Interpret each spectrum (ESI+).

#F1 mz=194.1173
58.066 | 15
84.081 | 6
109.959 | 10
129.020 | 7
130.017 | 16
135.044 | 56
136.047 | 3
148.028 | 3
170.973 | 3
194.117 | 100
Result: Likely formula C11H15NO2 ([M+H]+, ion C11H16NO2+). Confidence 0.98. RT 0.2 min.
Structure candidates for C11H15NO2 [M+H]+, most likely first: Butyl 4-aminobenzoate, CCCCOC(=O)c1ccc(N)cc1, p=26%; CCC(N)Cc1ccc2cc1OCO2, p=4%; CNC(C)Cc1cccc(C(=O)O)c1 (in silico), p=4%; other, p=66%
Peak assignments: 58.066: C3H8N+ (C8H8O2 lost); 84.081: C5H10N+ (C6H6O2 lost); 135.044: C8H7O2+ (C3H9N lost); 194.117: C11H16NO2+ precursor

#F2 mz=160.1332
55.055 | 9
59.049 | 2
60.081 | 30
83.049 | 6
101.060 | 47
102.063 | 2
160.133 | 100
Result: Composition C8H18NO2+; not identified further. Confidence 1.00. RT 0.3 min.
Peak assignments: 55.055: C4H7+ (C4H11NO2 lost); 60.081: C3H10N+ (C5H8O2 lost); 83.049: C5H7O+ (C3H11NO lost); 101.060: C5H9O2+ (C3H9N lost); 160.133: C8H18NO2+ precursor

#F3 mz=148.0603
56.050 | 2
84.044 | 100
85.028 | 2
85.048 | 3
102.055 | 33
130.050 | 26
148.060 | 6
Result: glutamic acid, C5H9NO4, [M+H]+, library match (level 2). SMILES NC(CCC(=O)O)C(=O)O. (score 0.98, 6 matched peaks). RT 0.3 min.
Peak assignments: 56.050: C3H6N+ (C2H4O4 lost); 84.044: C4H6NO+ (CH2O2 + H2O lost); 85.028: C4H5O2+ (CH5NO2 lost); 102.055: C4H8NO2+ (CH2O2 lost); 130.050: C5H8NO3+ (H2O lost); 148.060: C5H10NO4+ precursor

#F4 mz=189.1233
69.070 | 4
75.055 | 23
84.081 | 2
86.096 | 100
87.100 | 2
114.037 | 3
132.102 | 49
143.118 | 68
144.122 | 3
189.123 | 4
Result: Likely formula C8H16N2O3 ([M+H]+, ion C8H17N2O3+). Confidence 0.97. RT 0.5 min.
Structure candidates for C8H16N2O3 [M+H]+, most likely first: Gly-Ile, CCC(C)C(NC(=O)CN)C(=O)O, p=15%; Gly-Leu, CC(C)CC(NC(=O)CN)C(=O)O, p=12%; other, p=73%
Peak assignments: 69.070: C5H9+ (C3H8N2O3 lost); 75.055: C2H7N2O+ (C6H10O2 lost); 86.096: C5H12N+ (C3H5NO3 lost); 132.102: C6H14NO2+ (C2H3NO lost); 143.118: C7H15N2O+ (CH2O2 lost); 189.123: C8H17N2O3+ precursor

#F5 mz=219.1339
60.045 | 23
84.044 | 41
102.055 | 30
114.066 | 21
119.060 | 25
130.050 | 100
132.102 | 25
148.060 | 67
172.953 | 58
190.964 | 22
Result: Likely formula C9H18N2O4 ([M+H]+, ion C9H19N2O4+). Confidence 0.94. RT 0.7 min.
Peak assignments: 60.045: C2H6NO+ (C7H13NO3 lost); 84.044: C4H6NO+ (C5H13NO3 lost); 102.055: C4H8NO2+ (C5H11NO2 lost); 119.060: C7H7N2+ (C2H12O4 lost); 130.050: C5H8NO3+ (C4H11NO lost); 132.102: C6H14NO2+ (C3H5NO2 lost); 148.060: C5H10NO4+ (C4H9N lost)

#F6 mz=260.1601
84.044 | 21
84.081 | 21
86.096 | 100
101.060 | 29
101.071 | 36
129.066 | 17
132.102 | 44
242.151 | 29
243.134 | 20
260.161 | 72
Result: Likely formula C11H21N3O4 ([M+H]+, ion C11H22N3O4+). Confidence 0.91. RT 0.7 min.
Peak assignments: 84.044: C4H6NO+ (C7H16N2O3 lost); 84.081: C5H10N+ (C6H12N2O4 lost); 86.096: C5H12N+ (C6H10N2O4 lost); 101.060: C5H9O2+ (C6H13N3O2 lost); 101.071: C4H9N2O+ (C7H13NO3 lost); 129.066: C5H9N2O2+ (C6H13NO2 lost); 132.102: C6H14NO2+ (C5H8N2O2 lost); 242.151: C11H20N3O3+ (H2O lost); 243.134: C11H19N2O4+ (NH3 lost); 260.161: C11H22N3O4+ precursor

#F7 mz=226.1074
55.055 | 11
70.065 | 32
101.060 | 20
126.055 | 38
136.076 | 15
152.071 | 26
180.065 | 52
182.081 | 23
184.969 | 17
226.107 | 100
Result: Composition C11H16NO4+; not identified further. Confidence 0.99. RT 0.8 min.
Peak assignments: 55.055: C4H7+ (C7H9NO4 lost); 70.065: C4H8N+ (C7H8O4 lost); 101.060: C5H9O2+ (C6H7NO2 lost); 126.055: C6H8NO2+ (C5H8O2 lost); 136.076: C8H10NO+ (C3H6O3 lost); 152.071: C8H10NO2+ (C3H6O2 lost); 180.065: C9H10NO3+ (C2H6O lost); 182.081: C9H12NO3+ (C2H4O lost); 226.107: C11H16NO4+ precursor

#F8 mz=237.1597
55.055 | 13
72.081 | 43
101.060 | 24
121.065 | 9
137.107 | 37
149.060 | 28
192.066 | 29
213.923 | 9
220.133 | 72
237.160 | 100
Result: Likely formula C13H20N2O2 ([M+H]+, ion C13H21N2O2+). Confidence 0.83. RT 0.8 min.
Structure candidates for C13H20N2O2 [M+H]+, most likely first: N-(4-aminobutyl)-3-(4-hydroxyphenyl)propanimidic acid, NCCCCNC(=O)CCc1ccc(O)cc1, p=23%; N-(4-aminobutyl)-3-(2-hydroxyphenyl)propanamide, NCCCCNC(=O)CCc1ccccc1O, p=12%; other, p=65%
Peak assignments: 55.055: C4H7+ (C9H14N2O2 lost); 72.081: C4H10N+ (C9H11NO2 lost); 101.060: C5H9O2+ (C8H12N2 lost); 121.065: C8H9O+ (C5H12N2O lost); 137.107: C8H13N2+ (C5H8O2 lost); 149.060: C9H9O2+ (C4H12N2 lost); 220.133: C13H18NO2+ (NH3 lost); 237.160: C13H21N2O2+ precursor

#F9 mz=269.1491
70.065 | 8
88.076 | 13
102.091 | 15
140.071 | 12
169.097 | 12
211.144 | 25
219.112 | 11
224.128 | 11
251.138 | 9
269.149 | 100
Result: Ion formula probably C13H21N2O4+. This ion alone may not settle the call. Confidence 0.73. RT 0.8 min.
Peak assignments: 70.065: C4H8N+ (C9H13NO4 lost); 88.076: C4H10NO+ (C9H11NO3 lost); 102.091: C5H12NO+ (C8H9NO3 lost); 140.071: C7H10NO2+ (C6H11NO2 lost); 169.097: C8H13N2O2+ (C5H8O2 lost); 211.144: C11H19N2O2+ (C2H2O2 lost); 219.112: C12H15N2O2+ (CH6O2 lost); 224.128: C12H18NO3+ (CH3NO lost); 251.138: C13H19N2O3+ (H2O lost); 269.149: C13H21N2O4+ precursor

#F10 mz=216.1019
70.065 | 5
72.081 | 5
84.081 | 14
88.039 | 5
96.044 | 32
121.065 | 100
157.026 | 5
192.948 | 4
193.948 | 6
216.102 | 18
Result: Likely formula C13H13NO2 ([M+H]+, ion C13H14NO2+). Confidence 0.78. RT 0.9 min.
Peak assignments: 70.065: C4H8N+ (C9H6O2 lost); 84.081: C5H10N+ (C8H4O2 lost); 88.039: C3H6NO2+ (C10H8 lost); 96.044: C5H6NO+ (C8H8O lost); 121.065: C8H9O+ (C5H5NO lost); 216.102: C13H14NO2+ precursor

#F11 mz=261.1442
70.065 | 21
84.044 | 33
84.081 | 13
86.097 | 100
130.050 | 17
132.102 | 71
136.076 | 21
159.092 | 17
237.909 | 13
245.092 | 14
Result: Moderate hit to gamma-Glutamylleucine, CC(C)CC(NC(=O)CCC(N)C(=O)O)C(=O)O; C11H20N2O5 as [M+H]+. The formula is firmer than the structure. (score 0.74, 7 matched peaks). RT 1.0 min.
Peak assignments: 84.044: C4H6NO+ (C7H15NO4 lost); 86.097: C5H12N+ (C6H9NO5 lost); 130.050: C5H8NO3+ (C6H13NO2 lost); 132.102: C6H14NO2+ (C5H7NO3 lost)

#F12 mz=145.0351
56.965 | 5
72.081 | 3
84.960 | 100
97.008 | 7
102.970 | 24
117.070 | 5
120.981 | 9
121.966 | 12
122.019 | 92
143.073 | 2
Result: Unassigned. RT 1.1 min.

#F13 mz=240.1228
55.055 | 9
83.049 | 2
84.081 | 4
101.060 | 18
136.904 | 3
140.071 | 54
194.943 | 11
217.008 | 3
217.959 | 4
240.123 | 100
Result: Composition C12H18NO4+; not identified further. Confidence 0.99. RT 1.2 min.
Structure candidates for C12H17NO4 [M+H]+, most likely first: CCc1c(O)c(=O)ccn1CCCCC(=O)O (in silico), p=17%; other, p=83%
Peak assignments: 55.055: C4H7+ (C8H11NO4 lost); 83.049: C5H7O+ (C7H11NO3 lost); 84.081: C5H10N+ (C7H8O4 lost); 101.060: C5H9O2+ (C7H9NO2 lost); 140.071: C7H10NO2+ (C5H8O2 lost); 240.123: C12H18NO4+ precursor

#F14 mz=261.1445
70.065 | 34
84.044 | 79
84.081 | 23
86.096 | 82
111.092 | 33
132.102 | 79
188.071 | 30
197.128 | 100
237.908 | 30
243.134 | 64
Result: Likely formula C11H20N2O5 ([M+H]+, ion C11H21N2O5+). Confidence 0.95. RT 1.2 min.
Structure candidates for C11H20N2O5 [M+H]+, most likely first: Glu-Leu, CC(C)CC(NC(=O)C(N)CCC(=O)O)C(=O)O, p=32%; glutamylisoleucine, CCC(C)C(NC(=O)C(N)CCC(=O)O)C(=O)O, p=6%; other, p=62%
Peak assignments: 70.065: C4H8N+ (C7H13NO5 lost); 84.044: C4H6NO+ (C7H15NO4 lost); 84.081: C5H10N+ (C6H11NO5 lost); 86.096: C5H12N+ (C6H9NO5 lost); 111.092: C6H11N2+ (C5H10O5 lost); 132.102: C6H14NO2+ (C5H7NO3 lost); 197.128: C10H17N2O2+ (CH2O2 + H2O lost); 243.134: C11H19N2O4+ (H2O lost)

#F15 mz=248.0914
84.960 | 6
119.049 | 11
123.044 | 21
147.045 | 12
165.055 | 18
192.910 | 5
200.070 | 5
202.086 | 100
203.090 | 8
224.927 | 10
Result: Likely formula C13H13NO4 ([M+H]+, ion C13H14NO4+). Confidence 0.97. RT 1.3 min.
Structure candidates for C13H13NO4 [M+H]+, most likely first: 2-(but-2-ynoylamino)-3-(4-hydroxyphenyl)propanoic acid, CC#CC(=O)NC(Cc1ccc(O)cc1)C(=O)O, p=40%; other, p=60%
Peak assignments: 119.049: C8H7O+ (C5H7NO3 lost); 123.044: C7H7O2+ (C6H7NO2 lost); 147.045: C9H7O2+ (C4H7NO2 lost); 165.055: C9H9O3+ (C4H5NO lost); 200.070: C12H10NO2+ (CH4O2 lost); 202.086: C12H12NO2+ (CH2O2 lost)

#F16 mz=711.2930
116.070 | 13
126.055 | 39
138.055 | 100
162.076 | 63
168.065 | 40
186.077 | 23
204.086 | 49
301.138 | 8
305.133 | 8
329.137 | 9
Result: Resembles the [M+H]+ spectrum of (NAG)(NAM)-Ae (CC(=O)NC1C(OC2C(CO)OC(O)C(NC(C)=O)C2OC(C)C(=O)NC(C)C(=O)NC(CCC(=O)O)C(=O)O)OC(CO)C(O)C1O, m/z 697.2774); the precursor differs by +CH2. Formula C28H46N4O17, [M+H]+. The formula is firmer than the structure. RT 1.3 min.
Peak assignments: 116.070: C5H10NO2+; 126.055: C6H8NO2+; 138.055: C7H8NO2+; 162.076: C6H12NO4+; 168.065: C8H10NO3+; 186.077: C8H12NO4+; 204.086: C8H14NO5+; 301.138: C13H21N2O6+; 329.137: C19H21O5+

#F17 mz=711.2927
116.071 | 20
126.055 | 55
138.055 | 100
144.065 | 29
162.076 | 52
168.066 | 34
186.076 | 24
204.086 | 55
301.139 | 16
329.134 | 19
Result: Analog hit: (NAG)(NAM)-Ae | CC(=O)NC1C(OC2C(CO)OC(O)C(NC(C)=O)C2OC(C)C(=O)NC(C)C(=O)NC(CCC(=O)O)C(=O)O)OC(CO)C(O)C1O | [M+H]+ | delta +14.0157 | +CH2. That gives C28H46N4O17 ([M+H]+). Probably one more CH2 (methylated form or homolog); the site is not known. The scaffold is a hypothesis. RT 1.5 min.
Peak assignments: 116.071: C5H10NO2+; 126.055: C6H8NO2+; 138.055: C7H8NO2+; 144.065: C6H10NO3+; 162.076: C6H12NO4+; 168.066: C8H10NO3+; 186.076: C8H12NO4+; 204.086: C8H14NO5+; 301.139: C13H21N2O6+

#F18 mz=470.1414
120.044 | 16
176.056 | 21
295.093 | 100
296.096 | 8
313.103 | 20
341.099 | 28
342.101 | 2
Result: Likely formula C20H19N7O7 ([M+H]+, ion C20H20N7O7+). Confidence 0.99. RT 1.8 min.
Structure candidates for C20H19N7O7 [M+H]+, most likely first: N=c1nc(O)c2nc(CN(C=O)c3ccc(C(=O)NC(CCC(=O)O)C(=O)O)cc3)cnc2[nH]1, p=45%; other, p=55%
Peak assignments: 120.044: C7H6NO+; 176.056: C7H6N5O+; 341.099: C15H13N6O4+ (C5H7NO3 lost)

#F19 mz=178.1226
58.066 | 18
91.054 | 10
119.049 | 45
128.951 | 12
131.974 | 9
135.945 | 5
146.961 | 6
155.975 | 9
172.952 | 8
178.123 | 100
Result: Composition C11H16NO+; not identified further. Confidence 1.00. RT 2.0 min.
Structure candidates for C11H16NO [M]+, most likely first: (2-formylphenyl)methyl-trimethylazanium, C[N+](C)(C)Cc1ccccc1C=O, p=28%; trimethyl(phenacyl)azanium, C[N+](C)(C)CC(=O)c1ccccc1, p=17%; (3-formylphenyl)methyl-trimethylazanium, C[N+](C)(C)Cc1cccc(C=O)c1, p=11%; (4-formylphenyl)methyl-trimethylazanium, C[N+](C)(C)Cc1ccc(C=O)cc1, p=7%; other, p=37%
Peak assignments: 58.066: C3H8N+ (C8H8O lost); 91.054: C7H7+ (C4H9NO lost); 119.049: C8H7O+ (C3H9N lost); 178.123: C11H16NO+ precursor

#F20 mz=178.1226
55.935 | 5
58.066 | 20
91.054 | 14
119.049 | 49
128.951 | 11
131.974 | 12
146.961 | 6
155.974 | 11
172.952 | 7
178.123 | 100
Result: Composition C11H16NO+; not identified further. Confidence 0.99. RT 2.1 min.
Structure candidates for C11H16NO [M]+, most likely first: (2-formylphenyl)methyl-trimethylazanium, C[N+](C)(C)Cc1ccccc1C=O, p=30%; (3-formylphenyl)methyl-trimethylazanium, C[N+](C)(C)Cc1cccc(C=O)c1, p=27%; trimethyl(phenacyl)azanium, C[N+](C)(C)CC(=O)c1ccccc1, p=10%; (4-formylphenyl)methyl-trimethylazanium, C[N+](C)(C)Cc1ccc(C=O)cc1, p=8%; other, p=25%
Peak assignments: 58.066: C3H8N+ (C8H8O lost); 91.054: C7H7+ (C4H9NO lost); 119.049: C8H7O+ (C3H9N lost); 178.123: C11H16NO+ precursor

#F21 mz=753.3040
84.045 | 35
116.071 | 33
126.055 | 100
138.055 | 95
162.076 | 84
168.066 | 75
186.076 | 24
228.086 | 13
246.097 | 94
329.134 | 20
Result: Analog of (DAG)(NAM)-Ae (CC(=O)NC1C(OC2C(CO)OC(O)C(NC(C)=O)C2OC(C)C(=O)NC(C)C(=O)NC(CCC(=O)O)C(=O)O)OC(COC(C)=O)C(O)C1O); mass difference +14.0157, +CH2. Likely C30H48N4O18, observed as [M+H]+. The link is tentative. RT 2.5 min.
Peak assignments: 84.045: C4H6NO+; 116.071: C5H10NO2+; 126.055: C6H8NO2+; 138.055: C7H8NO2+; 162.076: C6H12NO4+; 168.066: C8H10NO3+; 186.076: C8H12NO4+; 228.086: C10H14NO5+; 246.097: C10H16NO6+

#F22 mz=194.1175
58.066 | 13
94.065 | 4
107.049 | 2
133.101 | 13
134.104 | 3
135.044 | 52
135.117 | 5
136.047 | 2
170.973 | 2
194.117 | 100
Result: Composition C11H16NO2+; not identified further. Confidence 1.00. RT 2.8 min.
Structure candidates for C11H16NO2 [M]+, most likely first: (4-carboxyphenyl)methyl-trimethylazanium, C[N+](C)(C)Cc1ccc(C(=O)O)cc1, p=30%; other, p=70%
Peak assignments: 58.066: C3H8N+ (C8H8O2 lost); 94.065: C6H8N+ (C5H8O2 lost); 107.049: C7H7O+ (C4H9NO lost); 133.101: C10H13+ (CH3NO2 lost); 135.044: C8H7O2+ (C3H9N lost); 135.117: C10H15+ (CHNO2 lost); 194.117: C11H16NO2+ precursor

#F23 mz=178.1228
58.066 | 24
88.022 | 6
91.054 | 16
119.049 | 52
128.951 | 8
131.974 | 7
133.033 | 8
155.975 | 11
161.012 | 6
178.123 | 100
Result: Composition C11H16NO+; not identified further. Confidence 1.00. RT 2.8 min.
Structure candidates for C11H16NO [M]+, most likely first: (2-formylphenyl)methyl-trimethylazanium, C[N+](C)(C)Cc1ccccc1C=O, p=28%; trimethyl(phenacyl)azanium, C[N+](C)(C)CC(=O)c1ccccc1, p=17%; (3-formylphenyl)methyl-trimethylazanium, C[N+](C)(C)Cc1cccc(C=O)c1, p=11%; (4-formylphenyl)methyl-trimethylazanium, C[N+](C)(C)Cc1ccc(C=O)cc1, p=7%; other, p=37%
Peak assignments: 58.066: C3H8N+ (C8H8O lost); 91.054: C7H7+ (C4H9NO lost); 119.049: C8H7O+ (C3H9N lost); 178.123: C11H16NO+ precursor

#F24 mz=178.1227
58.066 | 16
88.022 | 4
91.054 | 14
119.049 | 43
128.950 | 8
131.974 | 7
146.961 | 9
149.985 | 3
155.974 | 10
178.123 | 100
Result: Composition C11H16NO+; not identified further. Confidence 1.00. RT 3.0 min.
Structure candidates for C11H16NO [M]+, most likely first: (2-formylphenyl)methyl-trimethylazanium, C[N+](C)(C)Cc1ccccc1C=O, p=28%; trimethyl(phenacyl)azanium, C[N+](C)(C)CC(=O)c1ccccc1, p=17%; (3-formylphenyl)methyl-trimethylazanium, C[N+](C)(C)Cc1cccc(C=O)c1, p=11%; (4-formylphenyl)methyl-trimethylazanium, C[N+](C)(C)Cc1ccc(C=O)cc1, p=7%; other, p=37%
Peak assignments: 58.066: C3H8N+ (C8H8O lost); 91.054: C7H7+ (C4H9NO lost); 119.049: C8H7O+ (C3H9N lost); 178.123: C11H16NO+ precursor

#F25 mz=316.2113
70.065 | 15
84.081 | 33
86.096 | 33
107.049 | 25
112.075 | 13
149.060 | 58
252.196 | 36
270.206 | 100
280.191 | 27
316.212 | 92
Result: Likely formula C16H29NO5 ([M+H]+, ion C16H30NO5+). Class: Carboxylic acids and derivatives. Confidence 0.92. RT 3.1 min.
Peak assignments: 70.065: C4H8N+; 84.081: C5H10N+; 86.096: C5H12N+; 107.049: C7H7O+; 112.075: C6H10NO+; 149.060: C9H9O2+ (C7H21NO3 lost); 252.196: C15H26NO2+ (CH2O2 + H2O lost); 270.206: C15H28NO3+ (CH2O2 lost); 280.191: C16H26NO3+ (2 H2O lost); 316.212: C16H30NO5+ precursor

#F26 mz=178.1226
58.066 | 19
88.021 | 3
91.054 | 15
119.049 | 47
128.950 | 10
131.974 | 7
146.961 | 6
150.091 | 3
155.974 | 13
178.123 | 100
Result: Composition C11H16NO+; not identified further. Confidence 1.00. RT 3.2 min.
Structure candidates for C11H16NO [M]+, most likely first: (2-formylphenyl)methyl-trimethylazanium, C[N+](C)(C)Cc1ccccc1C=O, p=28%; trimethyl(phenacyl)azanium, C[N+](C)(C)CC(=O)c1ccccc1, p=17%; (3-formylphenyl)methyl-trimethylazanium, C[N+](C)(C)Cc1cccc(C=O)c1, p=11%; (4-formylphenyl)methyl-trimethylazanium, C[N+](C)(C)Cc1ccc(C=O)cc1, p=7%; other, p=37%
Peak assignments: 58.066: C3H8N+ (C8H8O lost); 91.054: C7H7+ (C4H9NO lost); 119.049: C8H7O+ (C3H9N lost); 150.091: C9H12NO+ (C2H4 lost); 178.123: C11H16NO+ precursor

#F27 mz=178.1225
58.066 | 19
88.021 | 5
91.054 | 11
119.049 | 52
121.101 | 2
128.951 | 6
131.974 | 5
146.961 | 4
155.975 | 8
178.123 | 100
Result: Composition C11H16NO+; not identified further. Confidence 1.00. RT 3.5 min.
Structure candidates for C11H16NO [M]+, most likely first: (2-formylphenyl)methyl-trimethylazanium, C[N+](C)(C)Cc1ccccc1C=O, p=28%; trimethyl(phenacyl)azanium, C[N+](C)(C)CC(=O)c1ccccc1, p=17%; (3-formylphenyl)methyl-trimethylazanium, C[N+](C)(C)Cc1cccc(C=O)c1, p=11%; (4-formylphenyl)methyl-trimethylazanium, C[N+](C)(C)Cc1ccc(C=O)cc1, p=7%; other, p=37%
Peak assignments: 58.066: C3H8N+ (C8H8O lost); 91.054: C7H7+ (C4H9NO lost); 119.049: C8H7O+ (C3H9N lost); 178.123: C11H16NO+ precursor

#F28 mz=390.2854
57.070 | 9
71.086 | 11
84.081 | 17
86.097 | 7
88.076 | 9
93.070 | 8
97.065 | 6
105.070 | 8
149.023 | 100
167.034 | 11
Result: Composition C20H40NO6+; not identified further. This ion alone may not settle the call. Confidence 0.91. RT 3.6 min.
Peak assignments: 57.070: C4H9+; 71.086: C5H11+; 84.081: C5H10N+; 86.097: C5H12N+; 88.076: C4H10NO+; 93.070: C7H9+; 97.065: C6H9O+; 105.070: C8H9+; 149.023: C8H5O3+; 167.034: C8H7O4+

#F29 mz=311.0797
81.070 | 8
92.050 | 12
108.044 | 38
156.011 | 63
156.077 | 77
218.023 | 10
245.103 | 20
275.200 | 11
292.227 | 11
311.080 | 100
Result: Level 3: C12H14N4O4S | [M+H]+ | Sulfadimethoxine or isomer | COc1cc(NS(=O)(=O)c2ccc(N)cc2)nc(OC)n1 Ambiguous: Sulfadoxine (COc1ncnc(NS(=O)(=O)c2ccc(N)cc2)c1OC) fits too. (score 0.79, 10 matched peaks). RT 3.8 min.
Peak assignments: 92.050: C6H6N+; 108.044: C6H6NO+; 156.011: C6H6NO2S+ (C6H9N3O2 lost); 156.077: C6H10N3O2+ (C6H5NO2S lost); 218.023: C6H8N3O4S+ (C6H7N lost); 245.103: C12H13N4O2+ (H2O2S lost); 311.080: C12H15N4O4S+ precursor

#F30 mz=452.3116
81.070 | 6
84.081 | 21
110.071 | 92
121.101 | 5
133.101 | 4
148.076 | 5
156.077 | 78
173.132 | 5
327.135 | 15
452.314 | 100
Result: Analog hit: His-CA | CC(CCC(=O)NC(Cc1c[nH]cn1)C(=O)O)C1CCC2C3C(O)CC4CC(O)CCC4(C)C3CC(O)C12C | [M+H-H2O]+ | delta -76.0313 | -C6H4. That gives C24H42N3O5+. Treat the relationship as a lead only. RT 3.8 min.
Peak assignments: 81.070: C6H9+; 110.071: C5H8N3+; 121.101: C9H13+; 133.101: C10H13+; 156.077: C6H10N3O2+; 452.314: C24H42N3O5+ precursor

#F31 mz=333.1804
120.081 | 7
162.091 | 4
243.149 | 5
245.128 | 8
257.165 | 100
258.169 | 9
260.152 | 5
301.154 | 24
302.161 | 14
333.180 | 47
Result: Likely formula C18H24N2O4 ([M+H]+, ion C18H25N2O4+). Confidence 0.97. RT 3.9 min.
Peak assignments: 120.081: C8H10N+; 162.091: C10H12NO+ (C8H13NO3 lost); 243.149: C15H19N2O+ (C3H6O3 lost); 245.128: C14H17N2O2+ (C4H8O2 lost); 257.165: C16H21N2O+ (C2H4O3 lost); 301.154: C17H21N2O3+ (CH4O lost); 302.161: C17H22N2O3+•; 333.180: C18H25N2O4+ precursor

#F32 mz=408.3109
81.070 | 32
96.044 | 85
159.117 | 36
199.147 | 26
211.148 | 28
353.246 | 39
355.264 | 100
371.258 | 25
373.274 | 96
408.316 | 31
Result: Composition C24H42NO4+; not identified further. Class: Steroids and steroid derivatives. Confidence 1.00. RT 4.0 min.
Peak assignments: 81.070: C6H9+; 159.117: C12H15+; 199.147: C15H19+; 211.148: C16H19+ (C8H23NO4 lost); 355.264: C24H35O2+ (2 H2O + NH3 lost); 373.274: C24H37O3+ (H2O + NH3 lost)

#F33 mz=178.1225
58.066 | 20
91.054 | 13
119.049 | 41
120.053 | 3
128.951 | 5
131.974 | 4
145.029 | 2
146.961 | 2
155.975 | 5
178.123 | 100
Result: Composition C11H16NO+; not identified further. Confidence 1.00. RT 4.1 min.
Structure candidates for C11H16NO [M]+, most likely first: (3-formylphenyl)methyl-trimethylazanium, C[N+](C)(C)Cc1cccc(C=O)c1, p=34%; (2-formylphenyl)methyl-trimethylazanium, C[N+](C)(C)Cc1ccccc1C=O, p=27%; trimethyl(phenacyl)azanium, C[N+](C)(C)CC(=O)c1ccccc1, p=16%; (4-formylphenyl)methyl-trimethylazanium, C[N+](C)(C)Cc1ccc(C=O)cc1, p=4%; other, p=19%
Peak assignments: 58.066: C3H8N+ (C8H8O lost); 91.054: C7H7+ (C4H9NO lost); 119.049: C8H7O+ (C3H9N lost); 178.123: C11H16NO+ precursor

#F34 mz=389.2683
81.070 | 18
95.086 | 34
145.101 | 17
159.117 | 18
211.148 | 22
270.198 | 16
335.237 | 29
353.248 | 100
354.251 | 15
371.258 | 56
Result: Composition C24H37O4+; not identified further. Confidence 1.00. RT 4.2 min.
Peak assignments: 81.070: C6H9+; 95.086: C7H11+; 145.101: C11H13+; 159.117: C12H15+; 211.148: C16H19+ (C8H18O4 lost); 270.198: C19H26O+•; 335.237: C24H31O+ (3 H2O lost); 353.248: C24H33O2+ (2 H2O lost); 371.258: C24H35O3+ (H2O lost)

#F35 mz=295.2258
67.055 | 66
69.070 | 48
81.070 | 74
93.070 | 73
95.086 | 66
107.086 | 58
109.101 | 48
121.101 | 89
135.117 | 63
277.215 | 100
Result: Composition C18H31O3+; not identified further. Confidence 1.00. RT 4.2 min.
Peak assignments: 67.055: C5H7+; 69.070: C5H9+; 81.070: C6H9+; 93.070: C7H9+; 95.086: C7H11+; 107.086: C8H11+ (C10H20O3 lost); 109.101: C8H13+ (C10H18O3 lost); 121.101: C9H13+ (C9H18O3 lost); 135.117: C10H15+ (C8H16O3 lost); 277.215: C18H29O2+ (H2O lost)

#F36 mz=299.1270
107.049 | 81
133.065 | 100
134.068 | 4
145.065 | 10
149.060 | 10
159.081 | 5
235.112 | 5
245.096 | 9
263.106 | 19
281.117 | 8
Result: [M+H]+, C18H18O4, O=C1OCC(Cc2cccc(O)c2)C1Cc1cccc(O)c1, Enterolactone [level 2]. RT 4.3 min.
Peak assignments: 107.049: C7H7O+ (piece *Cc1cccc(O)c1); 133.065: C9H9O+ (C9H10O3 lost); 145.065: C10H9O+ (C8H10O3 lost); 149.060: C9H9O2+ (C9H10O2 lost); 159.081: C11H11O+ (C7H8O3 lost); 235.112: C17H15O+ (CH2O2 + H2O lost); 245.096: C18H13O+ (3 H2O lost); 263.106: C18H15O2+ (2 H2O lost); 281.117: C18H17O3+ (H2O lost)

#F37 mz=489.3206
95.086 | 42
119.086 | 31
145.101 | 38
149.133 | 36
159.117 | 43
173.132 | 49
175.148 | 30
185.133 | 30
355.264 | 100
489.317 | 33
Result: Composition C29H45O6+; not identified further. Confidence 1.00. RT 4.3 min.
Peak assignments: 95.086: C7H11+; 119.086: C9H11+; 145.101: C11H13+; 149.133: C11H17+; 159.117: C12H15+; 173.132: C13H17+; 175.148: C13H19+; 185.133: C14H17+; 355.264: C24H35O2+ (C5H10O4 lost); 489.317: C29H45O6+ precursor

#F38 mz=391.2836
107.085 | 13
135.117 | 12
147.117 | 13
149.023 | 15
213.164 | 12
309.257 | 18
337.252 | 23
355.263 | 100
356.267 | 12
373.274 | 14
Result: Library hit: cholic acid; C24H40O5; [M+H-H2O]+; CC(CCC(=O)O)C1CCC2C3C(O)CC4CC(O)CCC4(C)C3CC(O)C12C. The isomer 6a,12a-Dihydroxylithocholic acid (CC(CCC(=O)O)C1CCC2C3CC(O)C4CC(O)CCC4(C)C3CC(O)C12C) fits about as well. RT 4.3 min.
Peak assignments: 107.085: C8H11+; 135.117: C10H15+; 147.117: C11H15+; 149.023: C8H5O3+; 213.164: C16H21+ (C8H18O4 lost); 309.257: C23H33+ (CH6O4 lost); 337.252: C24H33O+ (3 H2O lost); 355.263: C24H35O2+ (2 H2O lost); 373.274: C24H37O3+ (H2O lost)

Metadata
Organism or sample type: Mus musculus
Instrument: Q Exactive
Preparation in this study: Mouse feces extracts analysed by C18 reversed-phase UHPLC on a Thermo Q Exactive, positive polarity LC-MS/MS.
Material: feces
Medium: normal chow diet
Genotype: wild type
Title: SEED - Fpr1
Keywords: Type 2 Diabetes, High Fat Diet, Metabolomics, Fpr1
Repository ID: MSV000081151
